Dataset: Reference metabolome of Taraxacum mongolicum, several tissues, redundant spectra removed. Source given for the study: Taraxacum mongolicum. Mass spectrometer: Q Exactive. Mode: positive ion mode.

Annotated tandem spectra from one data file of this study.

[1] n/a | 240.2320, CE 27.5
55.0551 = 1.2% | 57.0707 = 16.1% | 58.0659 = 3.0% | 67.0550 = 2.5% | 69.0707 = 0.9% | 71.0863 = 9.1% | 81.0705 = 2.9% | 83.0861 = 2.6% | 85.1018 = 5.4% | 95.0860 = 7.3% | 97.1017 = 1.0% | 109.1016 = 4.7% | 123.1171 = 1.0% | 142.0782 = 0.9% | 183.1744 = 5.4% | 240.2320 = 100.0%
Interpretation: Composition C15H30NO+; not identified further.
Chance of each structure for C15H31NO2 [M+H-H2O]+: Lauric isopropanolamide, CCCCCCCCCCCC(=O)NCC(C)O 15% | N-(3-hydroxypropyl)dodecanamide, CCCCCCCCCCCC(=O)NCCCO 8% | other 77%
Peaks: 240.2320 = C15H30NO+ (precursor) | 183.1744 = C12H23O+ loss of C3H7N | 123.1171 = C9H15+ loss of C6H15NO | 109.1016 = C8H13+ loss of C7H17NO | 97.1017 = C7H13+ loss of C8H17NO | 95.0860 = C7H11+ loss of C8H19NO | 85.1018 = C6H13+ loss of C9H17NO | 83.0861 = C6H11+ loss of C9H19NO | 81.0705 = C6H9+ loss of C9H21NO | 71.0863 = C5H11+ loss of C10H19NO | 69.0707 = C5H9+ loss of C10H21NO | 67.0550 = C5H7+ loss of C10H23NO | 58.0659 = C3H8N+ loss of C12H22O | 57.0707 = C4H9+ loss of C11H21NO | 55.0551 = C4H7+ loss of C11H23NO

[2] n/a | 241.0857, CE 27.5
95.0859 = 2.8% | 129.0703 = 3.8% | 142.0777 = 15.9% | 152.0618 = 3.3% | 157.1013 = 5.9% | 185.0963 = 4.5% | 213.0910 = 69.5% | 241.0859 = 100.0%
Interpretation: Likely formula C15H12O3 ([M+H]+, ion C15H13O3+).
Chance of each structure for C15H12O3 [M+H]+: Azuleno[6,5-b]furan-2,7-dione, 3,5,8-trimethyl-, CC1=CC(=O)c2c(C)cc3oc(=O)c(C)c-3cc21 9% | Mansonone F, CC1=COC2=C(C)C(=O)C(=O)c3c(C)ccc1c32 7% | 3,6,9-trimethylbenzo[g][1]benzofuran-4,5-dione, Cc1coc2c1C(=O)C(=O)c1c(C)ccc(C)c1-2 5% | 3,7,8-trimethylbenzo[g][1]benzofuran-4,5-dione, Cc1cc2c(cc1C)-c1occ(C)c1C(=O)C2=O 4% | 3,6,9-trimethylazuleno[4,5-b]furan-2,7-dione, CC1=CC(=O)c2c(C)ccc3c(C)c(=O)oc-3c21 4% | other 71%
Peaks: 241.0859 = C15H13O3+ (precursor) | 213.0910 = C14H13O2+ loss of CO | 185.0963 = C13H13O+ loss of C2O2 | 157.1013 = C12H13+ loss of C3O3 | 142.0777 = C11H10+• | 129.0703 = C10H9+ loss of C5H4O3

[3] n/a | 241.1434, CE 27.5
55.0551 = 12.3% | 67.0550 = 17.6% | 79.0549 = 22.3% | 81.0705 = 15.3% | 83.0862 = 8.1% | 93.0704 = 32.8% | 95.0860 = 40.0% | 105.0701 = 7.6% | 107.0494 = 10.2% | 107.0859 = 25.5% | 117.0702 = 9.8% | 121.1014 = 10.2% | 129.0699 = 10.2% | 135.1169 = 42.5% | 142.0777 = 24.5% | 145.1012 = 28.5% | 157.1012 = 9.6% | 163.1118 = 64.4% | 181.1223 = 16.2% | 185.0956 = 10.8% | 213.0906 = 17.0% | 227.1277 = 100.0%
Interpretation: Likely formula C13H20O4 ([M+H]+, ion C13H21O4+).
Peaks: 227.1277 = C12H19O4+ loss of CH2 | 181.1223 = C11H17O2+ loss of C2H4O2 | 163.1118 = C11H15O+ loss of C2H6O3 | 157.1012 = C12H13+ loss of CH8O4 | 145.1012 = C11H13+ loss of C2H8O4 | 142.0777 = C11H10+• | 135.1169 = C10H15+ loss of C3H6O4 | 129.0699 = C10H9+ loss of C3H12O4 | 121.1014 = C9H13+ loss of C4H8O4 | 117.0702 = C9H9+ loss of C4H12O4 | 107.0859 = C8H11+ loss of C5H10O4 | 107.0494 = C7H7O+ loss of C6H14O3 | 105.0701 = C8H9+ loss of C5H12O4 | 95.0860 = C7H11+ loss of C6H10O4 | 93.0704 = C7H9+ loss of C6H12O4 | 83.0862 = C6H11+ loss of C7H10O4 | 81.0705 = C6H9+ loss of C7H12O4 | 79.0549 = C6H7+ loss of C7H14O4 | 67.0550 = C5H7+ loss of C8H14O4 | 55.0551 = C4H7+ loss of C9H14O4

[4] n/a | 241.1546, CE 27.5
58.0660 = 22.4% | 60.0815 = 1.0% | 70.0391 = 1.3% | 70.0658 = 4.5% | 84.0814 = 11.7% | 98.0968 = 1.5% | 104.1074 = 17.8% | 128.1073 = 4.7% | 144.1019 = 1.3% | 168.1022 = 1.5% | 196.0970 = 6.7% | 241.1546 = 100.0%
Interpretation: Composition C12H21N2O3+; not identified further.
Peaks: 241.1546 = C12H21N2O3+ (precursor) | 196.0970 = C10H14NO3+ loss of C2H7N | 168.1022 = C9H14NO2+ loss of C3H7NO | 144.1019 = C7H14NO2+ loss of C5H7NO | 128.1073 = C7H14NO+ loss of C5H7NO2 | 104.1074 = C5H14NO+ loss of C7H7NO2 | 98.0968 = C6H12N+ loss of C6H9NO3 | 84.0814 = C5H10N+ loss of C7H11NO3 | 70.0658 = C4H8N+ loss of C8H13NO3 | 60.0815 = C3H10N+ loss of C9H11NO3 | 58.0660 = C3H8N+ loss of C9H13NO3

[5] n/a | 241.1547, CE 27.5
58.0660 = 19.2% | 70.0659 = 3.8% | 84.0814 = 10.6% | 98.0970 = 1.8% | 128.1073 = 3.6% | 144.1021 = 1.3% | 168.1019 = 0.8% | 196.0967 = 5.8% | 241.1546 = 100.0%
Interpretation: Composition C12H21N2O3+; not identified further. Class: Carboxylic acids and derivatives.
Chance of each structure: N,N-dimethyl-prolyl-proline, C[N+]1(C)CCCC1C(=O)N1CCCC1C(=O)O as [M]+ 30% | CN(C)CCC=CC(=O)N1CCCC1C(=O)O as [M+H]+ (in silico) 3% | other 67%
Peaks: 241.1546 = C12H21N2O3+ (precursor) | 196.0967 = C10H14NO3+ loss of C2H7N | 168.1019 = C9H14NO2+ loss of C3H7NO | 144.1021 = C7H14NO2+ loss of C5H7NO | 128.1073 = C7H14NO+ loss of C5H7NO2 | 98.0970 = C6H12N+ loss of C6H9NO3 | 84.0814 = C5H10N+ loss of C7H11NO3 | 70.0659 = C4H8N+ loss of C8H13NO3 | 58.0660 = C3H8N+ loss of C9H13NO3

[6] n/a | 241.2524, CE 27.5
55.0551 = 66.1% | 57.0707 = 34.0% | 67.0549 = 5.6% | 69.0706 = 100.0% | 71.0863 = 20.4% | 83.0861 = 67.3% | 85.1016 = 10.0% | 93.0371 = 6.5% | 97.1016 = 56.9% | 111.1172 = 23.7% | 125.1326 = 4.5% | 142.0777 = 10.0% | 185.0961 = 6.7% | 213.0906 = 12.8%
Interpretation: Composition C16H33O+; not identified further.
Peaks: 125.1326 = C9H17+ loss of C7H16O | 111.1172 = C8H15+ loss of C8H18O | 97.1016 = C7H13+ loss of C9H20O | 85.1016 = C6H13+ loss of C10H20O | 83.0861 = C6H11+ loss of C10H22O | 71.0863 = C5H11+ loss of C11H22O | 69.0706 = C5H9+ loss of C11H24O | 67.0549 = C5H7+ loss of C11H26O | 57.0707 = C4H9+ loss of C12H24O | 55.0551 = C4H7+ loss of C12H26O

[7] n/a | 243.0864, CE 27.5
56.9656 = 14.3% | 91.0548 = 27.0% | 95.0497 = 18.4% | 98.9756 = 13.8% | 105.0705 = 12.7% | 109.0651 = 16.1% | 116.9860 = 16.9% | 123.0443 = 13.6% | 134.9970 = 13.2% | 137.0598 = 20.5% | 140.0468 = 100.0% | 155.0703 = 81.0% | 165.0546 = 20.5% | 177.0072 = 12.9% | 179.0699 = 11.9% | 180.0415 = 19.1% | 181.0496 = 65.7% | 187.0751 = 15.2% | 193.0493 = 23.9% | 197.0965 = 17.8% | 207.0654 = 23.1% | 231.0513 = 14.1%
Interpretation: Likely formula C11H14O6 ([M+H]+, ion C11H15O6+). Class: Organooxygen compounds.
Chance of each structure for C11H14O6 [M+H]+: 2,3-dihydroxy-1-(4-hydroxy-3,5-dimethoxyphenyl)propan-1-one, COc1cc(C(=O)C(O)CO)cc(OC)c1O 48% | methyl 2-hydroxy-2-(4-hydroxy-3,5-dimethoxyphenyl)acetate, COC(=O)C(O)c1cc(OC)c(O)c(OC)c1 4% | other 48%
Peaks: 207.0654 = C11H11O4+ loss of 2 H2O | 193.0493 = C10H9O4+ loss of CH6O2 | 181.0496 = C9H9O4+ loss of C2H6O2 | 180.0415 = C9H8O4+• | 179.0699 = C10H11O3+ loss of CH2O2 + H2O | 165.0546 = C9H9O3+ loss of C2H6O3 | 155.0703 = C8H11O3+ loss of C3H4O3 | 140.0468 = C7H8O3+• | 137.0598 = C8H9O2+ loss of C3H6O4 | 123.0443 = C7H7O2+ loss of C4H8O4 | 109.0651 = C7H9O+ loss of C4H6O5 | 105.0705 = C8H9+ loss of C3H6O6 | 95.0497 = C6H7O+ loss of C5H8O5 | 91.0548 = C7H7+ loss of C4H8O6

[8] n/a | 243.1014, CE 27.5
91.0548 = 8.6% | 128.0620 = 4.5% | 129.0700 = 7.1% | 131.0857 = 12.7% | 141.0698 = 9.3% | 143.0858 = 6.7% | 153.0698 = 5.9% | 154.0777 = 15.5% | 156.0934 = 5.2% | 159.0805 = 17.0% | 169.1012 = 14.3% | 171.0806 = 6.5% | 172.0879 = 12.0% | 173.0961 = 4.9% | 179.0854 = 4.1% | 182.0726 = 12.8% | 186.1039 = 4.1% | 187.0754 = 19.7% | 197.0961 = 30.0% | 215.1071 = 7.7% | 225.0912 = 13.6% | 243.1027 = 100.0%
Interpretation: Level 4: C15H15O3+.
Peaks: 243.1027 = C15H15O3+ (precursor) | 225.0912 = C15H13O2+ loss of H2O | 215.1071 = C14H15O2+ loss of CO | 197.0961 = C14H13O+ loss of CH2O2 | 187.0754 = C12H11O2+ loss of C3H4O | 186.1039 = C13H14O+• | 182.0726 = C13H10O+• | 179.0854 = C14H11+ loss of CH2O2 + H2O | 173.0961 = C12H13O+ loss of C3H2O2 | 172.0879 = C12H12O+• | 171.0806 = C12H11O+ loss of C3H4O2 | 169.1012 = C13H13+ loss of C2H2O3 | 159.0805 = C11H11O+ loss of C4H4O2 | 156.0934 = C12H12+• | 154.0777 = C12H10+• | 153.0698 = C12H9+ loss of C3H6O3 | 143.0858 = C11H11+ loss of C4H4O3 | 141.0698 = C11H9+ loss of C4H6O3 | 131.0857 = C10H11+ loss of C5H4O3 | 129.0700 = C10H9+ loss of C5H6O3 | 128.0620 = C10H8+• | 91.0548 = C7H7+ loss of C8H8O3

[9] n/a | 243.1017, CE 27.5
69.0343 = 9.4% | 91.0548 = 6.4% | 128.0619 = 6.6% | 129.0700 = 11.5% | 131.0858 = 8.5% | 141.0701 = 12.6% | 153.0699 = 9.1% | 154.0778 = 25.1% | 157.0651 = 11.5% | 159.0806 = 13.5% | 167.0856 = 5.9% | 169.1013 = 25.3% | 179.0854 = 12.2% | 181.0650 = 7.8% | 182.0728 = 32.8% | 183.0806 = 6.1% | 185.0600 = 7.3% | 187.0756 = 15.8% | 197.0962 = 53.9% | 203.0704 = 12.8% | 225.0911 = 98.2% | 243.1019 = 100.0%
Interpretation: Likely formula C15H14O3 ([M+H]+, ion C15H15O3+).
Peaks: 243.1019 = C15H15O3+ (precursor) | 225.0911 = C15H13O2+ loss of H2O | 203.0704 = C12H11O3+ loss of C3H4 | 197.0962 = C14H13O+ loss of CH2O2 | 187.0756 = C12H11O2+ loss of C3H4O | 185.0600 = C12H9O2+ loss of C3H6O | 183.0806 = C13H11O+ loss of C2H4O2 | 182.0728 = C13H10O+• | 181.0650 = C13H9O+ loss of C2H6O2 | 179.0854 = C14H11+ loss of CH2O2 + H2O | 169.1013 = C13H13+ loss of C2H2O3 | 167.0856 = C13H11+ loss of C2H4O3 | 159.0806 = C11H11O+ loss of C4H4O2 | 157.0651 = C11H9O+ loss of C4H6O2 | 154.0778 = C12H10+• | 153.0699 = C12H9+ loss of C3H6O3 | 141.0701 = C11H9+ loss of C4H6O3 | 131.0858 = C10H11+ loss of C5H4O3 | 129.0700 = C10H9+ loss of C5H6O3 | 91.0548 = C7H7+ loss of C8H8O3 | 69.0343 = C4H5O+ loss of C11H10O2

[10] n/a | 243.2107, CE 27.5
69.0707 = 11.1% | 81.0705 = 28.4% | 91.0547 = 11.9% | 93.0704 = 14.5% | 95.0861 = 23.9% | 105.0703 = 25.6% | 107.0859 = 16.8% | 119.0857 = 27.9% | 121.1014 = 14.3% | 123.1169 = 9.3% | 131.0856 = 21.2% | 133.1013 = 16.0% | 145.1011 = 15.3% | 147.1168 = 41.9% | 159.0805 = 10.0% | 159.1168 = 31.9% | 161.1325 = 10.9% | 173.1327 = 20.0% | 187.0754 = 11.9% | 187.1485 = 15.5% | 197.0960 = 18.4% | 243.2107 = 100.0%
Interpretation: Composition C18H27+; not identified further.
Peaks: 243.2107 = C18H27+ (precursor) | 187.1485 = C14H19+ loss of C4H8 | 173.1327 = C13H17+ loss of C5H10 | 161.1325 = C12H17+ loss of C6H10 | 159.1168 = C12H15+ loss of C6H12 | 147.1168 = C11H15+ loss of C7H12 | 145.1011 = C11H13+ loss of C7H14 | 133.1013 = C10H13+ loss of C8H14 | 131.0856 = C10H11+ loss of C8H16 | 123.1169 = C9H15+ loss of C9H12 | 121.1014 = C9H13+ loss of C9H14 | 119.0857 = C9H11+ loss of C9H16 | 107.0859 = C8H11+ loss of C10H16 | 105.0703 = C8H9+ loss of C10H18 | 95.0861 = C7H11+ loss of C11H16 | 93.0704 = C7H9+ loss of C11H18 | 91.0547 = C7H7+ loss of C11H20 | 81.0705 = C6H9+ loss of C12H18 | 69.0707 = C5H9+ loss of C13H18

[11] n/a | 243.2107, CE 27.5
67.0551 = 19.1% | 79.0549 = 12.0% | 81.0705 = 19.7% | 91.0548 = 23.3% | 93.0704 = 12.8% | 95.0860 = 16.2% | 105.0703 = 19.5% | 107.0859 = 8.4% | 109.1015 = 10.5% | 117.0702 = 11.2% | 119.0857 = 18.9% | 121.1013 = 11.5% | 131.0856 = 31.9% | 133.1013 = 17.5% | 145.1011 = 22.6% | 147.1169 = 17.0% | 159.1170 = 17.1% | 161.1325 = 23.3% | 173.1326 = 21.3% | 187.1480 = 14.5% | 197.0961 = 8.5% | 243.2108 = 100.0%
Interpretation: Composition C18H27+; not identified further.
Peaks: 243.2108 = C18H27+ (precursor) | 187.1480 = C14H19+ loss of C4H8 | 173.1326 = C13H17+ loss of C5H10 | 161.1325 = C12H17+ loss of C6H10 | 159.1170 = C12H15+ loss of C6H12 | 147.1169 = C11H15+ loss of C7H12 | 145.1011 = C11H13+ loss of C7H14 | 133.1013 = C10H13+ loss of C8H14 | 131.0856 = C10H11+ loss of C8H16 | 121.1013 = C9H13+ loss of C9H14 | 119.0857 = C9H11+ loss of C9H16 | 117.0702 = C9H9+ loss of C9H18 | 109.1015 = C8H13+ loss of C10H14 | 107.0859 = C8H11+ loss of C10H16 | 105.0703 = C8H9+ loss of C10H18 | 95.0860 = C7H11+ loss of C11H16 | 93.0704 = C7H9+ loss of C11H18 | 91.0548 = C7H7+ loss of C11H20 | 81.0705 = C6H9+ loss of C12H18 | 79.0549 = C6H7+ loss of C12H20 | 67.0551 = C5H7+ loss of C13H20

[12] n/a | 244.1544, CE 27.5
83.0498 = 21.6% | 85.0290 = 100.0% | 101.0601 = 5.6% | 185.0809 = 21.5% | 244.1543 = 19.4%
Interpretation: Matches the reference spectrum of CAR 5:1: C12H22NO4, ion [M]+. Double-bond position and branching are not determined. Class: acylcarnitine.
Peaks: 244.1543 = C12H22NO4+ (precursor) | 185.0809 = C9H13O4+ loss of C3H9N | 101.0601 = C5H9O2+ loss of C7H13NO2 | 85.0290 = C4H5O2+ loss of C8H17NO2 | 83.0498 = C5H7O+ loss of C7H15NO3

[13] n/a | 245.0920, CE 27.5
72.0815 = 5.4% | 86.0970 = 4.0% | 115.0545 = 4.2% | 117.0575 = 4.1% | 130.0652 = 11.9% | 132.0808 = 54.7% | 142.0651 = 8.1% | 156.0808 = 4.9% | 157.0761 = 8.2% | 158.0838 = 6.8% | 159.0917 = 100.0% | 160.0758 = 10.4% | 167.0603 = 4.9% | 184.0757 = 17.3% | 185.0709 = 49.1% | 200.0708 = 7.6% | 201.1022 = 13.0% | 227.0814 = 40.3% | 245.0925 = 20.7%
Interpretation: Composition C13H13N2O3+; not identified further.
Chance of each structure for C13H12N2O3 [M+H]+: O=C(O)CC(=O)NC=Cc1c[nH]c2ccccc12 (in silico) 10% | 4-(1H-indol-3-yl)-2-oxopyrrolidine-3-carboxylic acid, O=C(O)C1C(=O)NCC1c1c[nH]c2ccccc12 8% | other 82%
Peaks: 245.0925 = C13H13N2O3+ (precursor) | 227.0814 = C13H11N2O2+ loss of H2O | 201.1022 = C12H13N2O+ loss of CO2 | 200.0708 = C12H10NO2+ loss of CH3NO | 185.0709 = C11H9N2O+ loss of C2H4O2 | 184.0757 = C12H10NO+ loss of CH3NO2 | 167.0603 = C11H7N2+ loss of C2H6O3 | 160.0758 = C10H10NO+ loss of C3H3NO2 | 159.0917 = C10H11N2+ loss of C3H2O3 | 157.0761 = C10H9N2+ loss of C3H4O3 | 156.0808 = C11H10N+ loss of C2H3NO3 | 142.0651 = C10H8N+ loss of C3H5NO3 | 132.0808 = C9H10N+ loss of C4H3NO3 | 130.0652 = C9H8N+ loss of C4H5NO3 | 115.0545 = C9H7+ loss of C4H6N2O3

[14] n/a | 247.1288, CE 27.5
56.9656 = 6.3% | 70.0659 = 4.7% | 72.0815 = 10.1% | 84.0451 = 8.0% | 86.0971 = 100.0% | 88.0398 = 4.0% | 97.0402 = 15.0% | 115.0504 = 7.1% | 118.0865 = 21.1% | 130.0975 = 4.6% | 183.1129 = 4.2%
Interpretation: Likely formula C10H18N2O5 ([M+H]+, ion C10H19N2O5+). Class: Carboxylic acids and derivatives.
Chance of each structure for C10H18N2O5 [M+H]+: Ile-Asp, CCC(C)C(N)C(=O)NC(CC(=O)O)C(=O)O 14% | Leu-Asp, CC(C)CC(N)C(=O)NC(CC(=O)O)C(=O)O 12% | Asp-Ile, CCC(C)C(NC(=O)C(N)CC(=O)O)C(=O)O 3% | other 71%
Peaks: 183.1129 = C9H15N2O2+ loss of CH2O2 + H2O | 118.0865 = C5H12NO2+ loss of C5H7NO3 | 115.0504 = C4H7N2O2+ loss of C6H12O3 | 97.0402 = C4H5N2O+ loss of C6H14O4 | 88.0398 = C3H6NO2+ loss of C7H13NO3 | 86.0971 = C5H12N+ loss of C5H7NO5 | 84.0451 = C4H6NO+ loss of C6H13NO4 | 72.0815 = C4H10N+ loss of C6H9NO5 | 70.0659 = C4H8N+ loss of C6H11NO5

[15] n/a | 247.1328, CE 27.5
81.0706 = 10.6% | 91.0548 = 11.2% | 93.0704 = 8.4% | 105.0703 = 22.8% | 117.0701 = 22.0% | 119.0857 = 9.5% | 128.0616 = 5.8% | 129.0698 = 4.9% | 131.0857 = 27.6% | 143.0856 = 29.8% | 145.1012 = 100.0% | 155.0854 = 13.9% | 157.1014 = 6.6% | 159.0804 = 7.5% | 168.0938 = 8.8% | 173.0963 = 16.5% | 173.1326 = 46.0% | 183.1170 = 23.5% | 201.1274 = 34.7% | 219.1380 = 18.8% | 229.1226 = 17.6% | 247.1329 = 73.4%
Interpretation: Composition C15H19O3+; not identified further.
Peaks: 247.1329 = C15H19O3+ (precursor) | 229.1226 = C15H17O2+ loss of H2O | 219.1380 = C14H19O2+ loss of CO | 201.1274 = C14H17O+ loss of CH2O2 | 183.1170 = C14H15+ loss of CH2O2 + H2O | 173.1326 = C13H17+ loss of C2H2O3 | 173.0963 = C12H13O+ loss of C3H6O2 | 159.0804 = C11H11O+ loss of C4H8O2 | 157.1014 = C12H13+ loss of C3H6O3 | 155.0854 = C12H11+ loss of C3H8O3 | 145.1012 = C11H13+ loss of C4H6O3 | 143.0856 = C11H11+ loss of C4H8O3 | 131.0857 = C10H11+ loss of C5H8O3 | 129.0698 = C10H9+ loss of C5H10O3 | 119.0857 = C9H11+ loss of C6H8O3 | 117.0701 = C9H9+ loss of C6H10O3 | 105.0703 = C8H9+ loss of C7H10O3 | 93.0704 = C7H9+ loss of C8H10O3 | 91.0548 = C7H7+ loss of C8H12O3 | 81.0706 = C6H9+ loss of C9H10O3

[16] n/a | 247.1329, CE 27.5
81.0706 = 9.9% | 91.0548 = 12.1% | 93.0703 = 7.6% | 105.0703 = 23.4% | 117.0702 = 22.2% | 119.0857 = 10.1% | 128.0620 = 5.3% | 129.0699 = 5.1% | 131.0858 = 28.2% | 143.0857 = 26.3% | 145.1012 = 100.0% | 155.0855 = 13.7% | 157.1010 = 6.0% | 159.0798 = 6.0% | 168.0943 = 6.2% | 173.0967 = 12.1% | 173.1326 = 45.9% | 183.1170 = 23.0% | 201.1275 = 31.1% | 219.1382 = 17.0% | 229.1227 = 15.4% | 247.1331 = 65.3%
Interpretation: Composition C15H19O3+; not identified further.
Peaks: 247.1331 = C15H19O3+ (precursor) | 229.1227 = C15H17O2+ loss of H2O | 219.1382 = C14H19O2+ loss of CO | 201.1275 = C14H17O+ loss of CH2O2 | 183.1170 = C14H15+ loss of CH2O2 + H2O | 173.1326 = C13H17+ loss of C2H2O3 | 173.0967 = C12H13O+ loss of C3H6O2 | 157.1010 = C12H13+ loss of C3H6O3 | 155.0855 = C12H11+ loss of C3H8O3 | 145.1012 = C11H13+ loss of C4H6O3 | 143.0857 = C11H11+ loss of C4H8O3 | 131.0858 = C10H11+ loss of C5H8O3 | 129.0699 = C10H9+ loss of C5H10O3 | 119.0857 = C9H11+ loss of C6H8O3 | 117.0702 = C9H9+ loss of C6H10O3 | 105.0703 = C8H9+ loss of C7H10O3 | 93.0703 = C7H9+ loss of C8H10O3 | 91.0548 = C7H7+ loss of C8H12O3 | 81.0706 = C6H9+ loss of C9H10O3

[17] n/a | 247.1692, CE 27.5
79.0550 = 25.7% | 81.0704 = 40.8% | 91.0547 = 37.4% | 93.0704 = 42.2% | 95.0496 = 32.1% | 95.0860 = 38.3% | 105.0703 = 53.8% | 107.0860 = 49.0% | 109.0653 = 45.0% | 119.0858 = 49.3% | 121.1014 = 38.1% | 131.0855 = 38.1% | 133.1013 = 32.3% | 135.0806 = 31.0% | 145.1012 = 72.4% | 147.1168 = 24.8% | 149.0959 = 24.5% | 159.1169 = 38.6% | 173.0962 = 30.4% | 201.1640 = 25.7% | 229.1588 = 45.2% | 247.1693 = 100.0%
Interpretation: Composition C16H23O2+; not identified further.
Peaks: 247.1693 = C16H23O2+ (precursor) | 229.1588 = C16H21O+ loss of H2O | 201.1640 = C15H21+ loss of CH2O2 | 173.0962 = C12H13O+ loss of C4H10O | 159.1169 = C12H15+ loss of C4H8O2 | 149.0959 = C10H13O+ loss of C6H10O | 147.1168 = C11H15+ loss of C5H8O2 | 145.1012 = C11H13+ loss of C5H10O2 | 135.0806 = C9H11O+ loss of C7H12O | 133.1013 = C10H13+ loss of C6H10O2 | 131.0855 = C10H11+ loss of C6H12O2 | 121.1014 = C9H13+ loss of C7H10O2 | 119.0858 = C9H11+ loss of C7H12O2 | 109.0653 = C7H9O+ loss of C9H14O | 107.0860 = C8H11+ loss of C8H12O2 | 105.0703 = C8H9+ loss of C8H14O2 | 95.0860 = C7H11+ loss of C9H12O2 | 95.0496 = C6H7O+ loss of C10H16O | 93.0704 = C7H9+ loss of C9H14O2 | 91.0547 = C7H7+ loss of C9H16O2 | 81.0704 = C6H9+ loss of C10H14O2 | 79.0550 = C6H7+ loss of C10H16O2

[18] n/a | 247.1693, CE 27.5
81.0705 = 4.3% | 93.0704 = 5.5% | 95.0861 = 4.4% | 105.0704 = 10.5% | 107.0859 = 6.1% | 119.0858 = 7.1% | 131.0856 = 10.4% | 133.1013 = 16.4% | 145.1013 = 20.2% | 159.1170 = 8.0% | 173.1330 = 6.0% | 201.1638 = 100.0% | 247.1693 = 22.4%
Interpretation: Likely formula C16H22O2 ([M+H]+, ion C16H23O2+).
Peaks: 247.1693 = C16H23O2+ (precursor) | 201.1638 = C15H21+ loss of CH2O2 | 173.1330 = C13H17+ loss of C3H6O2 | 159.1170 = C12H15+ loss of C4H8O2 | 145.1013 = C11H13+ loss of C5H10O2 | 133.1013 = C10H13+ loss of C6H10O2 | 131.0856 = C10H11+ loss of C6H12O2 | 119.0858 = C9H11+ loss of C7H12O2 | 107.0859 = C8H11+ loss of C8H12O2 | 105.0704 = C8H9+ loss of C8H14O2 | 95.0861 = C7H11+ loss of C9H12O2 | 93.0704 = C7H9+ loss of C9H14O2 | 81.0705 = C6H9+ loss of C10H14O2

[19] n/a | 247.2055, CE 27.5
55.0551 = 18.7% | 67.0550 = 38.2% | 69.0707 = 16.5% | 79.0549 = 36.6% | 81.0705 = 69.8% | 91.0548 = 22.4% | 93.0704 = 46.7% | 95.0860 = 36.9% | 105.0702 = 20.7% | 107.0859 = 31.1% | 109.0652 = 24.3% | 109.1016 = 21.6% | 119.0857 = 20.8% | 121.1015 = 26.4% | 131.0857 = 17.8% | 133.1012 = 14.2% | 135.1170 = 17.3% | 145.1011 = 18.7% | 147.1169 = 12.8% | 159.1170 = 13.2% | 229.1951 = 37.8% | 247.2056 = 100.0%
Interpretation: Composition C17H27O+; not identified further.
Peaks: 247.2056 = C17H27O+ (precursor) | 229.1951 = C17H25+ loss of H2O | 159.1170 = C12H15+ loss of C5H12O | 147.1169 = C11H15+ loss of C6H12O | 145.1011 = C11H13+ loss of C6H14O | 135.1170 = C10H15+ loss of C7H12O | 133.1012 = C10H13+ loss of C7H14O | 131.0857 = C10H11+ loss of C7H16O | 121.1015 = C9H13+ loss of C8H14O | 119.0857 = C9H11+ loss of C8H16O | 109.1016 = C8H13+ loss of C9H14O | 109.0652 = C7H9O+ loss of C10H18 | 107.0859 = C8H11+ loss of C9H16O | 105.0702 = C8H9+ loss of C9H18O | 95.0860 = C7H11+ loss of C10H16O | 93.0704 = C7H9+ loss of C10H18O | 91.0548 = C7H7+ loss of C10H20O | 81.0705 = C6H9+ loss of C11H18O | 79.0549 = C6H7+ loss of C11H20O | 69.0707 = C5H9+ loss of C12H18O | 67.0550 = C5H7+ loss of C12H20O | 55.0551 = C4H7+ loss of C13H20O

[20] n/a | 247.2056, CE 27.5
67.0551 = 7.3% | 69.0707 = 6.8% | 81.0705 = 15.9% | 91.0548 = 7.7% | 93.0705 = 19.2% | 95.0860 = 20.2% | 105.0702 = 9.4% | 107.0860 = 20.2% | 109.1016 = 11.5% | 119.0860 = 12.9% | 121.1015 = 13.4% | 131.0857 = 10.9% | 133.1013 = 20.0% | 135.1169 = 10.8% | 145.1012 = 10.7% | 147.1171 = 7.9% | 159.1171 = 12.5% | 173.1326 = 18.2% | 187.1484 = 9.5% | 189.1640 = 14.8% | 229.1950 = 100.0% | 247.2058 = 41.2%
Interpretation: Composition C17H27O+; not identified further.
Chance of each structure for C17H26O [M+H]+: CC(=O)CC1(C)C2CC3(CC=C2C)C(C)CCC13 13% | CCC=CCC=CCC=CCC=CCCC(C)=O (in silico) 3% | other 84%
Peaks: 247.2058 = C17H27O+ (precursor) | 229.1950 = C17H25+ loss of H2O | 189.1640 = C14H21+ loss of C3H6O | 187.1484 = C14H19+ loss of C3H8O | 173.1326 = C13H17+ loss of C4H10O | 159.1171 = C12H15+ loss of C5H12O | 147.1171 = C11H15+ loss of C6H12O | 145.1012 = C11H13+ loss of C6H14O | 135.1169 = C10H15+ loss of C7H12O | 133.1013 = C10H13+ loss of C7H14O | 131.0857 = C10H11+ loss of C7H16O | 121.1015 = C9H13+ loss of C8H14O | 119.0860 = C9H11+ loss of C8H16O | 109.1016 = C8H13+ loss of C9H14O | 107.0860 = C8H11+ loss of C9H16O | 105.0702 = C8H9+ loss of C9H18O | 95.0860 = C7H11+ loss of C10H16O | 93.0705 = C7H9+ loss of C10H18O | 91.0548 = C7H7+ loss of C10H20O | 81.0705 = C6H9+ loss of C11H18O | 69.0707 = C5H9+ loss of C12H18O | 67.0551 = C5H7+ loss of C12H20O

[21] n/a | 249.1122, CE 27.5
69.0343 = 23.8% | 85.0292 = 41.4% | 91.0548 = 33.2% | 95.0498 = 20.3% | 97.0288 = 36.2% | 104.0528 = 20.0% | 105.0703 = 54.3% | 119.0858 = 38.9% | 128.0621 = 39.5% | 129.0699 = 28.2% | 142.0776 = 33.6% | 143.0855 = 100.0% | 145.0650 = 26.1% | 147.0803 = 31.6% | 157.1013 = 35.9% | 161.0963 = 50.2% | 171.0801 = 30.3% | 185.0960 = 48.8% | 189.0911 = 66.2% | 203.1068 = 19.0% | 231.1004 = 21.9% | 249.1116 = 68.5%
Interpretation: Composition C14H17O4+; not identified further.
Peaks: 249.1116 = C14H17O4+ (precursor) | 203.1068 = C13H15O2+ loss of CH2O2 | 189.0911 = C12H13O2+ loss of C2H4O2 | 185.0960 = C13H13O+ loss of CH2O2 + H2O | 171.0801 = C12H11O+ loss of C2H6O3 | 161.0963 = C11H13O+ loss of C3H4O3 | 157.1013 = C12H13+ loss of C2H4O4 | 147.0803 = C10H11O+ loss of C4H6O3 | 145.0650 = C10H9O+ loss of C4H8O3 | 143.0855 = C11H11+ loss of C3H6O4 | 142.0776 = C11H10+• | 129.0699 = C10H9+ loss of C4H8O4 | 128.0621 = C10H8+• | 119.0858 = C9H11+ loss of C5H6O4 | 105.0703 = C8H9+ loss of C6H8O4 | 97.0288 = C5H5O2+ loss of C9H12O2 | 95.0498 = C6H7O+ loss of C8H10O3 | 91.0548 = C7H7+ loss of C7H10O4 | 85.0292 = C4H5O2+ loss of C10H12O2 | 69.0343 = C4H5O+ loss of C10H12O3

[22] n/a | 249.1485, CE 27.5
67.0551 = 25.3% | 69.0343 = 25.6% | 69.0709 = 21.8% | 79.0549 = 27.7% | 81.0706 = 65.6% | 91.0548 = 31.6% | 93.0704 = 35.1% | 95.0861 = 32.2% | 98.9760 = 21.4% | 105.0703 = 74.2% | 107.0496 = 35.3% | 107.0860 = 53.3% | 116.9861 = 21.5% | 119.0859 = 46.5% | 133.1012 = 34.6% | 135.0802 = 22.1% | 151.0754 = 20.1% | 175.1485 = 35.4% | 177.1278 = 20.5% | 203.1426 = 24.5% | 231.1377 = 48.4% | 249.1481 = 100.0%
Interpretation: Likely formula C15H20O3 ([M+H]+, ion C15H21O3+). Class: Prenol lipids.
Chance of each structure for C15H20O3 [M+H]+: Rupestonic acid, C=C(C(=O)O)C1CCC(C)C2CC(=O)C(C)=C2C1 6% | 2-oxoeremophila-1(10),11(13)-dien-12-oic acid, C=C(C(=O)O)C1CCC2=CC(=O)CC(C)C2(C)C1 4% | other 90%
Peaks: 249.1481 = C15H21O3+ (precursor) | 231.1377 = C15H19O2+ loss of H2O | 203.1426 = C14H19O+ loss of CH2O2 | 177.1278 = C12H17O+ loss of C3H4O2 | 175.1485 = C13H19+ loss of C2H2O3 | 151.0754 = C9H11O2+ loss of C6H10O | 135.0802 = C9H11O+ loss of C6H10O2 | 133.1012 = C10H13+ loss of C5H8O3 | 119.0859 = C9H11+ loss of C6H10O3 | 107.0860 = C8H11+ loss of C7H10O3 | 107.0496 = C7H7O+ loss of C8H14O2 | 105.0703 = C8H9+ loss of C7H12O3 | 95.0861 = C7H11+ loss of C8H10O3 | 93.0704 = C7H9+ loss of C8H12O3 | 91.0548 = C7H7+ loss of C8H14O3 | 81.0706 = C6H9+ loss of C9H12O3 | 79.0549 = C6H7+ loss of C9H14O3 | 69.0709 = C5H9+ loss of C10H12O3 | 69.0343 = C4H5O+ loss of C11H16O2 | 67.0551 = C5H7+ loss of C10H14O3

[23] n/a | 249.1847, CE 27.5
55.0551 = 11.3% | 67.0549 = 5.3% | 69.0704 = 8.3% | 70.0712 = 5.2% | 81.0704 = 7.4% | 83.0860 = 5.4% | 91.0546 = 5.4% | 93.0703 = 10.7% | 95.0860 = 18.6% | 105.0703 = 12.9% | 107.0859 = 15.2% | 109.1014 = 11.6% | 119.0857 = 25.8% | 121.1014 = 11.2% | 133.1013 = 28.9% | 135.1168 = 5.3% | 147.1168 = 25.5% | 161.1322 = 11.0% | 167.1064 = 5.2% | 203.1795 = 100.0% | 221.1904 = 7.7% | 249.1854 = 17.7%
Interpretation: Likely formula C16H24O2 ([M+H]+, ion C16H25O2+).
Peaks: 249.1854 = C16H25O2+ (precursor) | 221.1904 = C15H25O+ loss of CO | 203.1795 = C15H23+ loss of CH2O2 | 167.1064 = C10H15O2+ loss of C6H10 | 161.1322 = C12H17+ loss of C4H8O2 | 147.1168 = C11H15+ loss of C5H10O2 | 135.1168 = C10H15+ loss of C6H10O2 | 133.1013 = C10H13+ loss of C6H12O2 | 121.1014 = C9H13+ loss of C7H12O2 | 119.0857 = C9H11+ loss of C7H14O2 | 109.1014 = C8H13+ loss of C8H12O2 | 107.0859 = C8H11+ loss of C8H14O2 | 105.0703 = C8H9+ loss of C8H16O2 | 95.0860 = C7H11+ loss of C9H14O2 | 93.0703 = C7H9+ loss of C9H16O2 | 91.0546 = C7H7+ loss of C9H18O2 | 83.0860 = C6H11+ loss of C10H14O2 | 81.0704 = C6H9+ loss of C10H16O2 | 69.0704 = C5H9+ loss of C11H16O2 | 67.0549 = C5H7+ loss of C11H18O2 | 55.0551 = C4H7+ loss of C12H18O2

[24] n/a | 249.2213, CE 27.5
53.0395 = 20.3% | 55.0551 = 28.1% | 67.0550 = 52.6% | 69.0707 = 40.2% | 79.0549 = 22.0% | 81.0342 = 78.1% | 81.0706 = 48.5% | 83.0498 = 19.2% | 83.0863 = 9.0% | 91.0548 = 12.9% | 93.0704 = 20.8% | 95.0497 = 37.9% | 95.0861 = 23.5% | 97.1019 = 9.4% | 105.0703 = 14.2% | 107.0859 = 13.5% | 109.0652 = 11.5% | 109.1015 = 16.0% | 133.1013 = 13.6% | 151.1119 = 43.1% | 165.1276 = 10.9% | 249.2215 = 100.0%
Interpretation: Composition C17H29O+; not identified further.
Peaks: 249.2215 = C17H29O+ (precursor) | 165.1276 = C11H17O+ loss of C6H12 | 151.1119 = C10H15O+ loss of C7H14 | 133.1013 = C10H13+ loss of C7H16O | 109.1015 = C8H13+ loss of C9H16O | 109.0652 = C7H9O+ loss of C10H20 | 107.0859 = C8H11+ loss of C9H18O | 105.0703 = C8H9+ loss of C9H20O | 97.1019 = C7H13+ loss of C10H16O | 95.0861 = C7H11+ loss of C10H18O | 95.0497 = C6H7O+ loss of C11H22 | 93.0704 = C7H9+ loss of C10H20O | 91.0548 = C7H7+ loss of C10H22O | 83.0863 = C6H11+ loss of C11H18O | 83.0498 = C5H7O+ loss of C12H22 | 81.0706 = C6H9+ loss of C11H20O | 81.0342 = C5H5O+ loss of C12H24 | 79.0549 = C6H7+ loss of C11H22O | 69.0707 = C5H9+ loss of C12H20O | 67.0550 = C5H7+ loss of C12H22O | 55.0551 = C4H7+ loss of C13H22O | 53.0395 = C4H5+ loss of C13H24O

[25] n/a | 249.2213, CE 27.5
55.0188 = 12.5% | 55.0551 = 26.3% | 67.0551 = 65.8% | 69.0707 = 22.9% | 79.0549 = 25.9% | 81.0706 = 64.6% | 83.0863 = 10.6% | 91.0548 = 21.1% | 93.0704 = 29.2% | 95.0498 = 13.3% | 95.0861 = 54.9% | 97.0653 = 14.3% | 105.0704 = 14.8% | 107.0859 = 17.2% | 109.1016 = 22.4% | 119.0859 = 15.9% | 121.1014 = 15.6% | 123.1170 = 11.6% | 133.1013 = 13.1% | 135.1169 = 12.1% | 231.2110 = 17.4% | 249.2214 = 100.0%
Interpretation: Composition C17H29O+; not identified further.
Peaks: 249.2214 = C17H29O+ (precursor) | 231.2110 = C17H27+ loss of H2O | 135.1169 = C10H15+ loss of C7H14O | 133.1013 = C10H13+ loss of C7H16O | 123.1170 = C9H15+ loss of C8H14O | 121.1014 = C9H13+ loss of C8H16O | 119.0859 = C9H11+ loss of C8H18O | 109.1016 = C8H13+ loss of C9H16O | 107.0859 = C8H11+ loss of C9H18O | 105.0704 = C8H9+ loss of C9H20O | 97.0653 = C6H9O+ loss of C11H20 | 95.0861 = C7H11+ loss of C10H18O | 95.0498 = C6H7O+ loss of C11H22 | 93.0704 = C7H9+ loss of C10H20O | 91.0548 = C7H7+ loss of C10H22O | 83.0863 = C6H11+ loss of C11H18O | 81.0706 = C6H9+ loss of C11H20O | 79.0549 = C6H7+ loss of C11H22O | 69.0707 = C5H9+ loss of C12H20O | 67.0551 = C5H7+ loss of C12H22O | 55.0551 = C4H7+ loss of C13H22O | 55.0188 = C3H3O+ loss of C14H26
